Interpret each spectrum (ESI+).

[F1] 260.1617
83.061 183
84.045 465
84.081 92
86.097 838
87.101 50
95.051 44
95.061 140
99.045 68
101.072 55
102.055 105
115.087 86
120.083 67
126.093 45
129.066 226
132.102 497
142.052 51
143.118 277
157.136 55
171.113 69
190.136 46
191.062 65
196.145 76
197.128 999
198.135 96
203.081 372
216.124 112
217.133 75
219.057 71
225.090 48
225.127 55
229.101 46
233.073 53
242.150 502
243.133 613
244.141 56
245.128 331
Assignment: Likely formula C11H21N3O4 ([M+H]+, ion C11H22N3O4+). Likely class: Carboxylic acids and derivatives. RT = 0.6 min.
Ranked candidates for C11H21N3O4 [M+H]+: Gln-Leu, CC(C)CC(NC(=O)C(N)CCC(N)=O)C(=O)O, p=0.54; Gln-Ile, CCC(C)C(NC(=O)C(N)CCC(N)=O)C(=O)O, p=0.05; none of these, p=0.41

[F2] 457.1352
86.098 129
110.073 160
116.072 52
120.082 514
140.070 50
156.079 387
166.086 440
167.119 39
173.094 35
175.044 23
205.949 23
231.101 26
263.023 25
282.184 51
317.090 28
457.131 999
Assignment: Unassigned. RT = 0.6 min

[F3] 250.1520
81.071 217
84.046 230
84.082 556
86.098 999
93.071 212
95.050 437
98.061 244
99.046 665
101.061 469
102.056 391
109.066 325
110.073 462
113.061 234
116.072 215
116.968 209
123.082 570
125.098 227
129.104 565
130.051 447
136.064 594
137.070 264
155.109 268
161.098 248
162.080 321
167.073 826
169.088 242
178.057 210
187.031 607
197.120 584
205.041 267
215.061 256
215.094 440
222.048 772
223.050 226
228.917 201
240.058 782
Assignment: Unassigned. RT = 0.8 min

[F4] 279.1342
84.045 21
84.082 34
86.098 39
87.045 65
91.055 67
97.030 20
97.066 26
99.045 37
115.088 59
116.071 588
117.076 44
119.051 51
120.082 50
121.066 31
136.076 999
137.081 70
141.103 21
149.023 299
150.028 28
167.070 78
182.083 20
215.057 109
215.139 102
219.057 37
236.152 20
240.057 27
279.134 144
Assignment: Formula C14H18N2O4, ion [M+H]+. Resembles tyrosyl-proline (C1(C(=O)O)CCCN1C(=O)C(N)Cc1ccc(O)cc1) but not peak for peak; possibly an isomer. Class: Carboxylic acids and derivatives. RT = 0.8 min

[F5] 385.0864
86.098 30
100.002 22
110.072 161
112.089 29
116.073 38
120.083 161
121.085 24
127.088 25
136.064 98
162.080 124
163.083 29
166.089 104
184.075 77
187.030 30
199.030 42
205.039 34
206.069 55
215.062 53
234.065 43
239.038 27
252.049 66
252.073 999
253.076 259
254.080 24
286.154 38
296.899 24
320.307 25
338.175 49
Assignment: Unassigned. RT = 0.8 min

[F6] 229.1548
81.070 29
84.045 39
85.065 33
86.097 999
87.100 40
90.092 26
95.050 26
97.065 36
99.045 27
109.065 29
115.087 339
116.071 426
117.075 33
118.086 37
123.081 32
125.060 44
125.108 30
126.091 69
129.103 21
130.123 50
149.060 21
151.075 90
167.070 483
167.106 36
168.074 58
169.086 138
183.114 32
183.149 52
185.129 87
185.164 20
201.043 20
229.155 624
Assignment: Likely formula C11H20N2O3 ([M+H]+, ion C11H21N2O3+). Likely class: Carboxylic acids and derivatives. RT = 0.8 min.
Ranked candidates for C11H20N2O3 [M+H]+: Leucylproline, CC(C)CC(N)C(=O)N1CCCC1C(=O)O, p=0.09; H-Ile-Pro-OH, CCC(C)C(N)C(=O)N1CCCC1C(=O)O, p=0.03; none of these, p=0.88

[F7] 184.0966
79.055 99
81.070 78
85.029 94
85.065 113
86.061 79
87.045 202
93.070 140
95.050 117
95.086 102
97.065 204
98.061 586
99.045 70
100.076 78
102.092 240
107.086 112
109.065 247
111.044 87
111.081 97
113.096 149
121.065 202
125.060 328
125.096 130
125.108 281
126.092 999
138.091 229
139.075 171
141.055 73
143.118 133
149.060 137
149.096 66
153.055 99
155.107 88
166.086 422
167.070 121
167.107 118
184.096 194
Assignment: Composition C9H14NO3+; not identified further. RT = 0.8 min

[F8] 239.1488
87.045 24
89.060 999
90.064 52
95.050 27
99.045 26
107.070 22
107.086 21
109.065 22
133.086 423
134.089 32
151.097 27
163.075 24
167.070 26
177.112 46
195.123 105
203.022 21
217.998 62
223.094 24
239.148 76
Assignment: Composition C10H23O6+; not identified further. Likely class: Organooxygen compounds. May be an in-source fragment. RT = 0.9 min

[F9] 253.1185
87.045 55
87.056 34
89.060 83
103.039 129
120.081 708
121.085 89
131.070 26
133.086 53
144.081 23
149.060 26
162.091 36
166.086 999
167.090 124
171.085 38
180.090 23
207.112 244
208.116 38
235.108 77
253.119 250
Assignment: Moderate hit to Ser-phe, NC(CO)C(=O)NC(Cc1ccccc1)C(=O)O; C12H16N2O4 as [M+H]+. The formula is firmer than the structure. Belongs to Organic acids and derivatives > Carboxylic acids and derivatives. RT = 0.9 min

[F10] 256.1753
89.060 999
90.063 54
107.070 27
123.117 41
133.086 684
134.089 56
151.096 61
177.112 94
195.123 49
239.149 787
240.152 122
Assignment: pentaethylene glycol, OCCOCCOCCOCCOCCO; C10H22O6, [M+NH4]+. No standard was run. Likely class: Organooxygen compounds. RT = 0.9 min.
Ranked candidates for C10H22O6 [M+NH4]+: pentaethylene glycol, OCCOCCOCCOCCOCCO, p=0.91; none of these, p=0.09

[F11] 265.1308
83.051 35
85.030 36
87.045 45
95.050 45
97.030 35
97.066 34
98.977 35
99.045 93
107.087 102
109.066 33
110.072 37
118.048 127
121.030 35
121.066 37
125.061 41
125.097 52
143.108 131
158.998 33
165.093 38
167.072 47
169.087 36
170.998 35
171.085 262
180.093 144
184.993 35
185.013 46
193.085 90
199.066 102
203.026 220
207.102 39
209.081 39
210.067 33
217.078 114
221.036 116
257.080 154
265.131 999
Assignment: Not annotated. RT = 0.9 min

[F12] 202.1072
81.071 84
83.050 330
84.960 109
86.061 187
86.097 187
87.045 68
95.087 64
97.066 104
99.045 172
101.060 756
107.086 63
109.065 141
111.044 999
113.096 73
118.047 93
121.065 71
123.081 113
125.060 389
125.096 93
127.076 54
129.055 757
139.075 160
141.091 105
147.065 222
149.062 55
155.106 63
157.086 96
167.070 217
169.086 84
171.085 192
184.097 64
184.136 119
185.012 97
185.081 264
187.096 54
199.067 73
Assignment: Composition C9H16NO4+; not identified further. RT = 1.0 min

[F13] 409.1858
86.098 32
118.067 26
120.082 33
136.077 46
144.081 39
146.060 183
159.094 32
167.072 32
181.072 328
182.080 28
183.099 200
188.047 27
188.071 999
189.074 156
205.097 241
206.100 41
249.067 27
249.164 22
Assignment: [2M+H]+ of C11H12N2O2. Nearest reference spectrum Tryptophan, c1cccc2[nH]cc(CC(N)C(=O)O)c12; the fit is partial, so an isomer is as likely. (Organoheterocyclic compounds / Indoles and derivatives). RT = 1.0 min

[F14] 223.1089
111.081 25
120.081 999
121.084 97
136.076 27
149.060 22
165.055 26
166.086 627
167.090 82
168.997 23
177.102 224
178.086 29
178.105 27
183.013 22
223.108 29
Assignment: C11H14N2O3, seen as [M+H]+. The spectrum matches Glycyl-L-phenylalanine, NCC(=O)NC(Cc1ccccc1)C(=O)O (MSI level 2). No standard was run, so an isomer is possible. RT = 1.0 min

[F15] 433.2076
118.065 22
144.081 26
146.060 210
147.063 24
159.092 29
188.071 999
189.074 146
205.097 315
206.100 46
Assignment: Likely formula C21H28N4O6 ([M+H]+, ion C21H29N4O6+). RT = 1.0 min

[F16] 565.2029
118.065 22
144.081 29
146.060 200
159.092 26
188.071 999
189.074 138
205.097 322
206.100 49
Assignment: No annotation. RT = 1.0 min

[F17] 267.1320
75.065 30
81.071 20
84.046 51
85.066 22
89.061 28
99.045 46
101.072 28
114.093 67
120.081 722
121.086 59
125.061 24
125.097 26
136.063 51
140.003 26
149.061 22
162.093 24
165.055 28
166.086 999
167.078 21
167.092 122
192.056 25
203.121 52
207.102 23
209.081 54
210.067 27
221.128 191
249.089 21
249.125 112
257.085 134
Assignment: Not annotated. RT = 1.1 min

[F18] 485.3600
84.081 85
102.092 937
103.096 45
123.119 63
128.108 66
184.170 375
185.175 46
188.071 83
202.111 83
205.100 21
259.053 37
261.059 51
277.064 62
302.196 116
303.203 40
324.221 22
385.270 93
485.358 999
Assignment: Likely formula C26H48N2O6 ([M+H]+, ion C26H49N2O6+). RT = 1.1 min.
Ranked candidates for C26H48N2O6 [M+H]+: CC1(C)CC(OC(=O)CCC(=O)OC2CC(C)(C)N(CCO)C(C)(C)C2)CC(C)(C)N1CCO, p=0.49; CCON1C(C)(C)CC(OC(=O)CCC(=O)OC2CC(C)(C)N(OCC)C(C)(C)C2)CC1(C)C, p=0.05; none of these, p=0.46

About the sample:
Source: Homo sapiens
Acquired on: Q Exactive
Preparation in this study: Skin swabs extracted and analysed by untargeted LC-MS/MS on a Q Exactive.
Run details: material: skin swab
Dataset: MS Person Group 2
Accession: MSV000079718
